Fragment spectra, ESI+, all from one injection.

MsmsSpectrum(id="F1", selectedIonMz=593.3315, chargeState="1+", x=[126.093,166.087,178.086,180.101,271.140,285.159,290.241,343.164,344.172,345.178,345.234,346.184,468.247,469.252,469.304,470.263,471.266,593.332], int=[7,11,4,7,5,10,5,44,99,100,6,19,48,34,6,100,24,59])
Ion C33H45N4O6+, likely [M+H]+ of C33H44N4O6; structure open. Likely class: Tetrapyrroles and derivatives. It comes off at 262 s.
Chance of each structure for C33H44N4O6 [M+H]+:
  Urobilinogen, CCC1=C(C)C(Cc2[nH]c(Cc3[nH]c(CC4NC(=O)C(C)=C4CC)c(C)c3CCC(=O)O)c(CCC(=O)O)c2C)NC1=O: 0.49
  CCC1=C(C)C(Cc2[nH]c(Cc3[nH]c(CC4NC(=O)C(CC)=C4C)c(C)c3CCC(=O)O)c(CCC(=O)O)c2C)NC1=O: 0.03
  CCC=C(C)C(Cc1[nH]c(C=C2N=C(CC3NC(=O)C(C)=C3CC)C(C)=C2CCC(=O)O)c(CCC(=O)O)c1C)NC=O: 0.03
  something else: 0.45

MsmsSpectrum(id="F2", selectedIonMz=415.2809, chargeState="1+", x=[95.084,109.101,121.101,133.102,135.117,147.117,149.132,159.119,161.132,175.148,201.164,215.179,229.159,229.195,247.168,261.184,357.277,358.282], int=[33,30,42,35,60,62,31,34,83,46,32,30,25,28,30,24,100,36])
Fragment formulas: 175.148 C13H19+, 161.132 C12H17+, 147.117 C11H15+, 135.117 C10H15+. [M+Na]+ of ChenoDeoxyCholic acid (C24H40O4); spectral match. CC(CCC(=O)O)C1CCC2C3C(O)CC4CC(O)CCC4(C)C3CCC12C Ambiguous: CC(CCC(=O)O)C1CCC2C3CCC4C(O)C(O)CCC4(C)C3CCC12C fits too. Belongs to Lipids and lipid-like molecules > Steroids and steroid derivatives. It comes off at 336 s.

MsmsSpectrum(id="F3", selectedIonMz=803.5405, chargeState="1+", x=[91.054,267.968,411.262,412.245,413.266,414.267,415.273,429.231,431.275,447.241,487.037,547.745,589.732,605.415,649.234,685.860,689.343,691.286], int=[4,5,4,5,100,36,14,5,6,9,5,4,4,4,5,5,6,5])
Main product ions: 605.415 C37H58NaO5+, 413.266 C24H38NaO4+, 91.054 C7H7+. Ion formula C48H76NaO8+; adduct and structure open. Likely class: Steroids and steroid derivatives. It comes off at 347 s.

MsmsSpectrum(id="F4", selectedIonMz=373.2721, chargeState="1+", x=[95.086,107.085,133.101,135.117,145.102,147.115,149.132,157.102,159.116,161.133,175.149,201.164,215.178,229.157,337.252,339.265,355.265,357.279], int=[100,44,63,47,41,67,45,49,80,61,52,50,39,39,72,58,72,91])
Fragments: 355.265 C24H35O2+, 159.116 C12H15+, 95.086 C7H11+. Best ion formula, uncertain: C24H37O3+. Likely class: Steroids and steroid derivatives. It comes off at 350 s.

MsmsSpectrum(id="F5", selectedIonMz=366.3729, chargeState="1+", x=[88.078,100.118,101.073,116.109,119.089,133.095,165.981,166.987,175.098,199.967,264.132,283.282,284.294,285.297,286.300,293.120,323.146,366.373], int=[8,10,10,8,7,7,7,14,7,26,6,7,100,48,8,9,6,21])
Ion formula C24H48NO+; adduct and structure open. It comes off at 605 s.

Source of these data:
Source: Rattus norvegicus
Mass spectrometer: maXis
Material: feces
Method: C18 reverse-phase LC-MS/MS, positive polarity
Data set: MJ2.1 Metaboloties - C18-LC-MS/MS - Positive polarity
